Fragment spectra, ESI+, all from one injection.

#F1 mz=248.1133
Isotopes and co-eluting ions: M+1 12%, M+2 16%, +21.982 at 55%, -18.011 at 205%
strong (>30%): 230.103 [C10H16NO5+ (loss of H2O)] 194.082 [C10H12NO3+ (loss of 3 H2O)] 98.060 [C5H8NO+] 70.065 [C4H8N+]
medium (5-30%): 248.113 [C10H18NO6+ precursor] 212.092 [C10H14NO4+ (loss of 2 H2O)] 202.108 [C9H16NO4+ (loss of CH2O2)] 195.085 184.098 [C9H14NO3+ (loss of CH2O2 + H2O)] 182.082 [C9H12NO3+ (loss of CH6O3)] 128.071 [C6H10NO2+] 126.055 [C6H8NO2+] 114.092 [C6H12NO+] 99.064 97.029 [C5H5O2+] 86.060 [C4H8NO+] 81.034 [C5H5O+] 69.034 [C4H5O+]
weak (<5%): 231.106 229.144 202.087 166.086 [C9H12NO2+ (loss of CH6O4)] 96.081 [C6H10N+] 95.060 68.050 [C4H6N+]
ID: Ion C10H18NO6+, likely [M+H]+ of C10H17NO6; structure open. RT 8.8 min. Collision energy 53.
Chance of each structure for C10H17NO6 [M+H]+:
  1-[(2,3,4,5-tetrahydroxyoxan-2-yl)methyl]pyrrolidin-2-one, O=C1CCCN1CC1(O)OCC(O)C(O)C1O, p=0.24
  O=C1CCCN1CC1(O)OC(CO)C(O)C1O (in silico), p=0.09
  none of these, p=0.67

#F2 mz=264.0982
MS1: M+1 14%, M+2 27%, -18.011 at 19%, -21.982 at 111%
strong (>30%): 246.088 [C12H12N3O3+ (loss of H2O)] 174.103 [C10H12N3+ (loss of C2H2O4)] 95.060 [C5H7N2+]
medium (5-30%): 264.098 [C12H14N3O4+ precursor] 247.089 237.123 228.077 [C12H10N3O2+ (loss of 2 H2O)] 220.109 [C11H14N3O2+ (loss of CO2)] 218.094 202.098 [C11H12N3O+ (loss of CH2O3)] 200.082 [C11H10N3O+ (loss of CH2O2 + H2O)] 175.106 172.086 158.072 [C9H8N3+] 157.076 [C10H9N2+] 150.055 [C8H8NO2+] 147.092 [C9H11N2+] 145.076 [C9H9N2+] 132.068 [C8H8N2+•] 131.061 [C8H7N2+] 130.066 [C9H8N+] 127.087 [C6H11N2O+] 120.066 [C4H10NO3+] 107.060 [C6H7N2+] 103.054 [C8H7+] 95.050 [C6H7O+] 94.065 [C6H8N+] 91.054 [C7H7+] 84.081 [C5H10N+] 81.045 [C4H5N2+] 80.050 [C5H6N+] 79.054 [C6H7+] 74.060 [C3H8NO+] 70.065 [C4H8N+] 68.050 [C4H6N+] 65.039 [C5H5+]
ID: Ion C12H14N3O4+, likely [M+H]+ of C12H13N3O4; structure open. RT 8.8 min. Collision energy 53.
Chance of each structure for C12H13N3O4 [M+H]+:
  O=Cc1ccc(CO)n1C(Cc1cnc[nH]1)C(=O)O (in silico), p=0.15
  none of these, p=0.85

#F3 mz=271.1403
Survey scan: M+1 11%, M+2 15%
strong (>30%): 271.141 [C11H19N4O4+ precursor] 166.098 [C8H12N3O+] 70.065 [C4H8N+]
medium (5-30%): 254.102 253.132 229.130 [C9H17N4O3+ (loss of C2H2O)] 158.082 [C7H12NO3+] 134.060 [C8H8NO+] 122.060 [C7H8NO+] 116.071 [C5H10NO2+] 114.066 [C4H8N3O+] 71.049 [C4H7O+]
weak (<5%): 184.109 [C8H14N3O2+ (loss of C3H5NO2)] 168.114 [C8H14N3O+] 167.102 138.103 [C7H12N3+] 127.039 [C6H7O3+] 112.076 [C6H10NO+] 110.060 [C6H8NO+] 95.060 [C5H7N2+] 95.049 [C6H7O+] 94.065 [C6H8N+] 81.034 [C5H5O+] 80.050 [C5H6N+] 79.054 [C6H7+] 74.024 [C2H4NO2+] 72.081 [C4H10N+] 71.069 69.045 [C3H5N2+] 65.039 [C5H5+]
ID: Ion C11H19N4O4+, likely [M+H]+ of C11H18N4O4; structure open. Class: Carboxylic acids and derivatives. RT 9.1 min. Collision energy 53.
Chance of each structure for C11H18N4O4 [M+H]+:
  CC(=O)NC(CCCN=C1NC(=O)C(C)N1)C(=O)O (in silico), p=0.16
  none of these, p=0.84

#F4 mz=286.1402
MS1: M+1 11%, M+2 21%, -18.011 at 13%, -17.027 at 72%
strong (>30%): 140.071 [C7H10NO2+] 112.076 [C6H10NO+] 70.065 [C4H8N+]
medium (5-30%): 286.136 243.146 180.114 [C9H14N3O+] 128.082 [C5H10N3O+] 116.071 [C5H10NO2+] 84.081 [C5H10N+] 71.069 58.065 [C3H8N+]
weak (<5%): 267.145
ID: Ion C12H20N3O5+, likely [M+H]+ of C12H19N3O5; structure open. RT 8.9 min. Collision energy 53.

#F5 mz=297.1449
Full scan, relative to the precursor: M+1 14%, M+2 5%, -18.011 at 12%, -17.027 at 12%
strong (>30%): 297.145 [C14H21N2O5+ precursor] 84.081 [C5H10N+]
medium (5-30%): 130.087 [C6H12NO2+] 126.055 [C6H8NO2+] 70.065 [C4H8N+] 67.054 [C5H7+]
weak (<5%): 280.122 279.135 [C14H19N2O4+ (loss of H2O)] 278.099 261.097 255.133 251.139 [C13H19N2O3+ (loss of CH2O2)] 243.087 191.119 [C11H15N2O+] 154.086 [C8H12NO2+] 126.091 [C7H12NO+] 117.055 [C5H9O3+] 111.044 [C6H7O2+] 108.045 [C6H6NO+] 99.044 [C5H7O2+] 96.044 [C5H6NO+] 95.061 [C5H7N2+] 95.049 [C6H7O+] 94.065 [C6H8N+] 91.054 [C7H7+] 86.097 [C5H12N+] 85.065 [C5H9O+] 83.049 [C5H7O+] 82.065 [C5H8N+] 81.034 [C5H5O+] 80.050 [C5H6N+] 79.054 [C6H7+] 69.034 [C4H5O+] 68.050 [C4H6N+] 65.039 [C5H5+] 56.050 [C3H6N+]
ID: The ion is C14H21N2O5+. Class: Carboxylic acids and derivatives. RT 8.9 min. Collision energy 53.

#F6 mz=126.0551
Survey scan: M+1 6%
strong (>30%): 82.065 [C5H8N+ (loss of CO2)]
medium (5-30%): 111.055 100.076 86.060 83.068 55.055 [C4H7+ (loss of C2HNO2)]
weak (<5%): 83.049 [C5H7O+ (loss of HNCO)]
ID: The ion is C6H8NO2+. RT 8.9 min. Collision energy 53.
Chance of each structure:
  Trimethadione, CN1C(=O)OC(C)(C)C1=O as [M+H-H2O]+, p=0.25
  1-methylpyrrole-2-carboxylic acid, Cn1cccc1C(=O)O as [M+H]+, p=0.04
  none of these, p=0.71

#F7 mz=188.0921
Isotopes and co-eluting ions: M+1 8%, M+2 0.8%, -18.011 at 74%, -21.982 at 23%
strong (>30%): 188.092 [C8H14NO4+ precursor] 170.082 [C8H12NO3+ (loss of H2O)] 143.118 142.087 [C7H12NO2+ (loss of CH2O2)] 132.102 [C6H14NO2+ (loss of C2O2)] 128.071 [C6H10NO2+ (loss of C2H4O2)] 112.076 [C6H10NO+ (loss of C2H4O3)] 110.060 [C6H8NO+ (loss of C2H6O3)] 86.097 [C5H12N+] 81.034 [C5H5O+] 70.065 [C4H8N+]
medium (5-30%): 171.086 169.098 152.071 [C8H10NO2+ (loss of 2 H2O)] 142.123 140.071 [C7H10NO2+ (loss of CH4O2)] 129.055 [C6H9O3+ (loss of C2H5NO)] 126.055 [C6H8NO2+ (loss of C2H6O2)] 124.076 [C7H10NO+ (loss of CH2O2 + H2O)] 116.071 [C5H10NO2+ (loss of C3H4O2)] 114.055 [C5H8NO2+ (loss of C3H6O2)] 111.044 [C6H7O2+ (loss of C2H7NO2)] 100.076 [C5H10NO+ (loss of C3H4O3)] 99.068 98.060 [C5H8NO+ (loss of C3H6O3)] 86.060 [C4H8NO+] 84.081 [C5H10N+] 84.045 [C4H6NO+] 83.049 [C5H7O+] 82.065 [C5H8N+] 80.050 [C5H6N+] 72.081 [C4H10N+] 72.044 [C3H6NO+] 69.034 [C4H5O+] 68.050 [C4H6N+] 60.045 [C2H6NO+]
ID: The ion is C8H14NO4+. RT 9.0 min. Collision energy 53.

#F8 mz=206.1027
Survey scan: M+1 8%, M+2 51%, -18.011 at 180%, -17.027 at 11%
strong (>30%): 188.092 [C8H14NO4+ (loss of H2O)]
medium (5-30%): 206.102 [C8H16NO5+ precursor] 189.095 178.061 170.081 [C8H12NO3+ (loss of 2 H2O)] 164.092 [C6H14NO4+ (loss of C2H2O)] 152.071 [C8H10NO2+ (loss of 3 H2O)] 146.081 [C6H12NO3+ (loss of C2H4O2)] 142.086 [C7H12NO2+ (loss of CH2O2 + H2O)] 130.087 [C6H12NO2+ (loss of C2H4O3)] 128.071 [C6H10NO2+ (loss of C2H6O3)] 118.086 [C5H12NO2+ (loss of C3H4O3)] 116.071 [C5H10NO2+ (loss of C3H6O3)] 112.076 [C6H10NO+ (loss of C2H6O4)] 111.044 [C6H7O2+ (loss of C2H9NO3)] 109.029 [C6H5O2+ (loss of C2H11NO3)] 105.045 100.076 [C5H10NO+] 99.068 98.060 [C5H8NO+] 84.045 [C4H6NO+] 83.049 [C5H7O+] 81.034 [C5H5O+] 72.081 [C4H10N+] 70.065 [C4H8N+] 69.034 [C4H5O+] 60.045 [C2H6NO+]
weak (<5%): 171.066 [C8H11O4+ (loss of H2O + NH3)] 160.134 160.097 [C7H14NO3+ (loss of CH2O2)] 110.060 [C6H8NO+ (loss of C2H8O4)] 99.044 [C5H7O2+] 85.029 [C4H5O2+]
ID: Ion C8H16NO5+, likely [M+H]+ of C8H15NO5; structure open. RT 9.0 min. Collision energy 53.
Chance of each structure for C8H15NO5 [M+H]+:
  2-(Acetylamino)-2,6-Dideoxy-Alpha-Galactopyranose, CC(=O)NC1C(O)OC(C)C(O)C1O, p=0.17
  CC(=O)NC(C(O)C=O)C(O)C(C)O, p=0.06
  4-acetamido-4,6-dideoxy-galactose, CC(=O)NC1C(C)OC(O)C(O)C1O, p=0.06
  1-Deoxy-N-acetylglucosamine, CC(=O)NC1COC(CO)C(O)C1O, p=0.04
  none of these, p=0.67

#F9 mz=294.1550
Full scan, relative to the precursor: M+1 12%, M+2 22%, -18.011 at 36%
strong (>30%): 276.145 [C12H22NO6+ (loss of H2O)] 258.134 [C12H20NO5+ (loss of 2 H2O)] 230.139 [C11H20NO4+ (loss of CH2O2 + H2O)] 86.097 [C5H12N+]
medium (5-30%): 277.149 277.119 276.089 249.124 248.150 [C11H22NO5+ (loss of CH2O2)] 212.129 [C11H18NO3+ (loss of CH6O4)] 210.113 [C11H16NO3+ (loss of CH8O4)] 165.066 164.107 [C10H14NO+] 144.102 [C7H14NO2+] 132.102 [C6H14NO2+] 130.087 [C6H12NO2+] 130.065 [C9H8N+] 126.055 [C6H8NO2+] 110.060 [C6H8NO+] 108.045 [C6H6NO+] 97.029 [C5H5O2+] 96.045 [C5H6NO+] 95.060 95.049 [C6H7O+] 94.065 [C6H8N+] 91.054 [C7H7+] 88.039 [C3H6NO2+] 85.029 [C4H5O2+] 84.081 [C5H10N+] 84.044 [C4H6NO+] 81.034 [C5H5O+] 80.050 [C5H6N+] 70.065 [C4H8N+] 69.034 [C4H5O+] 68.050 [C4H6N+] 67.054 [C5H7+]
ID: Ion C12H24NO7+, likely [M+H]+ of C12H23NO7; structure open. RT 8.8 min. Collision energy 53.
Chance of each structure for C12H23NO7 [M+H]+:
  CC(C)CC(NC(C=O)C(O)C(O)C(O)CO)C(=O)O, p=0.14
  CC(C)(C)C(N)C(=O)OCC(=O)C(O)C(O)C(O)CO, p=0.04
  CCC(C)C(NC(C=O)C(O)C(O)C(O)CO)C(=O)O (in silico), p=0.04
  none of these, p=0.78

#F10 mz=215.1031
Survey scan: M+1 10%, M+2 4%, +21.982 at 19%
strong (>30%): 215.104 [C9H15N2O4+ precursor] 197.093 [C9H13N2O3+ (loss of H2O)] 179.082 [C9H11N2O2+ (loss of 2 H2O)] 72.081 [C4H10N+] 70.065 [C4H8N+]
medium (5-30%): 198.114 198.078 196.098 168.066 [C8H10NO3+ (loss of CH5NO)] 167.082 [C8H11N2O2+ (loss of CH4O2)] 161.071 [C9H9N2O+ (loss of 3 H2O)] 152.071 [C8H10NO2+ (loss of CH5NO2)] 151.087 [C8H11N2O+ (loss of CH2O2 + H2O)] 149.071 [C8H9N2O+ (loss of CH6O3)] 137.071 [C7H9N2O+ (loss of C2H6O3)] 133.076 [C8H9N2+ (loss of CH6O4)] 130.050 [C5H8NO3+ (loss of C4H7NO)] 128.071 [C6H10NO2+ (loss of C3H5NO2)] 126.092 [C7H12NO+ (loss of C2H3NO3)] 121.076 [C7H9N2+ (loss of C2H6O4)] 116.071 [C5H10NO2+ (loss of C4H5NO2)] 110.060 [C6H8NO+] 107.061 [C6H7N2+] 106.065 [C7H8N+] 96.044 [C5H6NO+] 95.049 [C6H7O+] 94.065 [C6H8N+] 81.034 [C5H5O+] 80.050 [C5H6N+] 79.054 [C6H7+] 68.050 [C4H6N+] 65.039 [C5H5+]
weak (<5%): 169.097 [C8H13N2O2+ (loss of CH2O2)] 132.068 83.013 [C4H3O2+] 82.065 [C5H8N+]
ID: The ion is C9H15N2O4+. RT 8.9 min. Collision energy 53.

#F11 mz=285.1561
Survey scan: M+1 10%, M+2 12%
strong (>30%): 285.156 [C12H21N4O4+ precursor] 180.114 [C9H14N3O+] 112.076 [C6H10NO+] 70.065 [C4H8N+]
medium (5-30%): 267.145 [C12H19N4O3+ (loss of H2O)] 266.139 243.145 [C10H19N4O3+ (loss of C2H2O)] 158.082 [C7H12NO3+] 140.082 [C6H10N3O+] 140.071 [C7H10NO2+] 128.082 [C5H10N3O+] 116.071 [C5H10NO2+] 84.081 [C5H10N+] 71.049 [C4H7O+] 58.065 [C3H8N+]
weak (<5%): 268.121 198.125 [C9H16N3O2+ (loss of C3H5NO2)] 95.060 [C5H7N2+] 68.050 [C4H6N+]
ID: Ion C12H21N4O4+, likely [M+H]+ of C12H20N4O4; structure open. RT 8.9 min. Collision energy 53.

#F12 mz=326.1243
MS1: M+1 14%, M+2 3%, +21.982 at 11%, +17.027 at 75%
strong (>30%): 326.126 [C15H20NO7+ precursor] 308.114 [C15H18NO6+ (loss of H2O)] 307.139 84.081 [C5H10N+] 70.065 [C4H8N+]
medium (5-30%): 309.146 290.103 [C15H16NO5+ (loss of 2 H2O)] 279.142 265.130 [C14H19NO4+•] 220.109 [C13H16O3+•] 202.099 [C13H14O2+•] 194.082 [C10H12NO3+] 144.066 [C6H10NO3+] 136.076 [C8H10NO+] 130.087 [C6H12NO2+] 129.055 [C6H9O3+] 126.055 [C6H8NO2+] 116.071 [C5H10NO2+] 110.071 108.045 [C6H6NO+] 107.049 [C7H7O+] 96.044 [C5H6NO+] 95.060 95.049 [C6H7O+] 94.065 [C6H8N+] 91.054 [C7H7+] 84.045 [C4H6NO+] 81.034 [C5H5O+] 80.050 [C5H6N+] 79.054 [C6H7+] 72.081 [C4H10N+] 71.049 [C4H7O+] 69.034 [C4H5O+] 68.050 [C4H6N+] 67.054 [C5H7+] 65.039 [C5H5+]
ID: Best formula C15H19NO7 as [M+H]+; not identified further. RT 8.9 min. Collision energy 53.

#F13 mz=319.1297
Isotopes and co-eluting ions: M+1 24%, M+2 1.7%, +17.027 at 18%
strong (>30%): 319.129 [C16H19N2O5+ precursor] 301.118 [C16H17N2O4+ (loss of H2O)] 211.087 [C13H11N2O+]
medium (5-30%): 302.123 223.087 [C14H11N2O+ (loss of C2H8O4)] 222.079 212.091 155.061 [C10H7N2+] 146.060 [C9H8NO+] 131.049 [C9H7O+] 130.065 [C9H8N+] 127.039 [C6H7O3+] 103.054 [C8H7+] 84.081 [C5H10N+] 70.065 [C4H8N+]
weak (<5%): 283.107 [C16H15N2O3+ (loss of 2 H2O)] 241.097 [C14H13N2O2+ (loss of C2H6O3)] 209.071 [C13H9N2O+] 193.077 [C13H9N2+] 183.092 [C12H11N2+] 128.050 [C9H6N+] 95.049 [C6H7O+] 91.054 [C7H7+] 81.034 [C5H5O+] 67.054 [C5H7+] 61.029 [C2H5O2+]
ID: Ion C16H19N2O5+, likely [M+H]+ of C16H18N2O5; structure open. RT 8.8 min. Collision energy 53.
Chance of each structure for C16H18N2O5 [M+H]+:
  1-(9H-pyrido[3,4-b]indol-1-yl)pentane-1,2,3,4,5-pentol, OCC(O)C(O)C(O)C(O)c1nccc2c1[nH]c1ccccc12 (in silico), p=0.11
  OCc1cc2c([nH]c3ccccc32)c(C(O)C(O)C(O)CO)n1, p=0.06
  1-(1H-perimidin-2-yl)pentane-1,2,3,4,5-pentol, OCC(O)C(O)C(O)C(O)C1=Nc2cccc3cccc(c23)N1, p=0.04
  none of these, p=0.79

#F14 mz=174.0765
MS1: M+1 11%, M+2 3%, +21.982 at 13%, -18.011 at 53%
strong (>30%): 174.076 [C7H12NO4+ precursor] 156.066 [C7H10NO3+ (loss of H2O)] 128.071 [C6H10NO2+ (loss of CH2O2)] 127.095 114.055 [C5H8NO2+ (loss of C2H4O2)] 72.081 [C4H10N+]
medium (5-30%): 138.055 [C7H8NO2+ (loss of 2 H2O)] 132.066 [C5H10NO3+ (loss of C2H2O)] 126.092 115.050 111.044 [C6H7O2+ (loss of CH5NO2)] 110.060 [C6H8NO+ (loss of CH2O2 + H2O)] 103.050 100.076 [C5H10NO+ (loss of C2H2O3)] 99.044 [C5H7O2+ (loss of C2H5NO2)] 97.028 [C5H5O2+ (loss of C2H7NO2)] 96.068 96.045 [C5H6NO+ (loss of C2H6O3)] 95.060 86.060 [C4H8NO+ (loss of C3H4O3)] 85.040 84.076 84.045 [C4H6NO+ (loss of C3H6O3)] 83.073 82.065 [C5H8N+ (loss of C2H4O4)] 81.034 [C5H5O+ (loss of C2H7NO3)] 71.049 [C4H7O+] 70.065 [C4H8N+] 69.034 [C4H5O+] 68.050 [C4H6N+] 60.045 [C2H6NO+]
weak (<5%): 156.102 115.059 102.055 [C4H8NO2+ (loss of C3H4O2)] 87.044 58.065 [C3H8N+]
ID: The ion is C7H12NO4+. RT 8.9 min. Collision energy 53.

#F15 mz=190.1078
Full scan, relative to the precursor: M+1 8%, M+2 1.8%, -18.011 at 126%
strong (>30%): 190.108 [C8H16NO4+ precursor] 172.097 [C8H14NO3+ (loss of H2O)]
medium (5-30%): 173.101 144.102 [C7H14NO2+ (loss of CH2O2)] 143.118 132.102 [C6H14NO2+ (loss of C2H2O2)] 128.071 [C6H10NO2+ (loss of C2H6O2)] 116.071 [C5H10NO2+ (loss of C3H6O2)] 110.060 [C6H8NO+ (loss of C2H8O3)] 98.060 [C5H8NO+ (loss of C3H8O3)] 86.097 [C5H12N+] 82.065 [C5H8N+]
weak (<5%): 70.065 [C4H8N+]
ID: The ion is C8H16NO4+. RT 8.9 min. Collision energy 53.

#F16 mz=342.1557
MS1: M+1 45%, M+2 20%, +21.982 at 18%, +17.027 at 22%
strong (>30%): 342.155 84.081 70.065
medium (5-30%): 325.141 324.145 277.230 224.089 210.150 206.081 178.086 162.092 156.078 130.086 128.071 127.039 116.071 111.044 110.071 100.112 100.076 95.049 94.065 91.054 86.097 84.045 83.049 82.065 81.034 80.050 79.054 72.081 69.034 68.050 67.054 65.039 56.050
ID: Not annotated. RT 9.0 min. Collision energy 53.

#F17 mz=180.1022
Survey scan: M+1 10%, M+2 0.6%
strong (>30%): 180.102 [C10H14NO2+ precursor]
medium (5-30%): 133.052 [C8H7NO+•]
weak (<5%): 162.092 [C10H12NO+ (loss of H2O)] 147.068 [C9H9NO+•] 146.060 [C9H8NO+ (loss of CH6O)] 144.081 [C10H10N+ (loss of 2 H2O)] 143.073 138.055 [C7H8NO2+ (loss of C3H6)] 136.076 [C8H10NO+ (loss of C2H4O)] 134.097 [C9H12N+ (loss of CH2O2)] 134.055 132.045 [C8H6NO+ (loss of C2H8O)] 124.040 [C6H6NO2+ (loss of C4H8)] 119.073 [C8H9N+•] 118.065 [C8H8N+ (loss of C2H6O2)] 117.070 [C9H9+ (loss of CH5NO2)] 115.054 [C9H7+ (loss of CH7NO2)] 110.060 [C6H8NO+ (loss of C4H6O)] 109.052 [C6H7NO+•] 108.045 [C6H6NO+ (loss of C4H8O)] 106.065 [C7H8N+ (loss of C3H6O2)] 104.050 [C7H6N+ (loss of C3H8O2)] 96.044 [C5H6NO+ (loss of C5H8O)] 95.049 [C6H7O+ (loss of C4H7NO)] 94.065 [C6H8N+ (loss of C4H6O2)] 93.058 91.054 [C7H7+ (loss of C3H7NO2)] 82.065 [C5H8N+ (loss of C5H6O2)] 81.033 [C5H5O+ (loss of C5H9NO)] 80.050 [C5H6N+] 80.026 79.054 [C6H7+] 78.047 71.049 [C4H7O+] 67.054 [C5H7+] 65.039 [C5H5+]
ID: Ion C10H14NO2+, likely [M+H]+ of C10H13NO2; structure open. RT 9.0 min. Collision energy 53.

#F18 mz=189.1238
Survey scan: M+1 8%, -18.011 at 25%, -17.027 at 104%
strong (>30%): 172.097 [C8H14NO3+ (loss of NH3)] 143.118 [C7H15N2O+ (loss of CH2O2)] 132.102 [C6H14NO2+ (loss of C2H3NO)] 110.060 [C6H8NO+ (loss of C2H9NO2)] 86.097 [C5H12N+] 81.034 [C5H5O+]
medium (5-30%): 170.081 152.071 144.102 [C7H14NO2+ (loss of CH3NO)] 142.087 [C7H12NO2+ (loss of CH5NO)] 140.071 [C7H10NO2+ (loss of CH7NO)] 130.087 [C6H12NO2+ (loss of C2H5NO)] 129.055 [C6H9O3+ (loss of C2H8N2)] 128.071 [C6H10NO2+ (loss of C2H7NO)] 124.076 [C7H10NO+ (loss of CH7NO2)] 116.071 [C5H10NO2+ (loss of C3H7NO)] 112.076 [C6H10NO+ (loss of C2H7NO2)] 111.044 [C6H7O2+ (loss of C2H10N2O)] 100.076 [C5H10NO+ (loss of C3H7NO2)] 98.060 [C5H8NO+ (loss of C3H9NO2)] 86.060 [C4H8NO+] 84.081 [C5H10N+] 84.045 [C4H6NO+] 83.049 [C5H7O+] 82.065 [C5H8N+] 80.050 [C5H6N+] 74.060 [C3H8NO+] 72.045 [C3H6NO+] 70.065 [C4H8N+] 69.034 [C4H5O+] 68.050 [C4H6N+] 60.045 [C2H6NO+] 56.050 [C3H6N+]
weak (<5%): 189.123 [C8H17N2O3+ precursor] 99.068 94.065 [C6H8N+ (loss of C2H9NO3)]
ID: Ion C8H17N2O3+, likely [M+H]+ of C8H16N2O3; structure open. Class: Carboxylic acids and derivatives. RT 9.1 min. Collision energy 53.
Chance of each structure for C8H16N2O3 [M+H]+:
  Gly-Leu, CC(C)CC(NC(=O)CN)C(=O)O, p=0.17
  Gly-Ile, CCC(C)C(NC(=O)CN)C(=O)O, p=0.04
  none of these, p=0.79

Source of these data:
Species named by the depositors: Mus musculus
Instrument: Thermo Q Exactive Orbitrap
This injection: material: Feces; chromatography: HILIC; Merck SeQuant ZIC-pHILIC (150 x 2.1mm,5um)
Data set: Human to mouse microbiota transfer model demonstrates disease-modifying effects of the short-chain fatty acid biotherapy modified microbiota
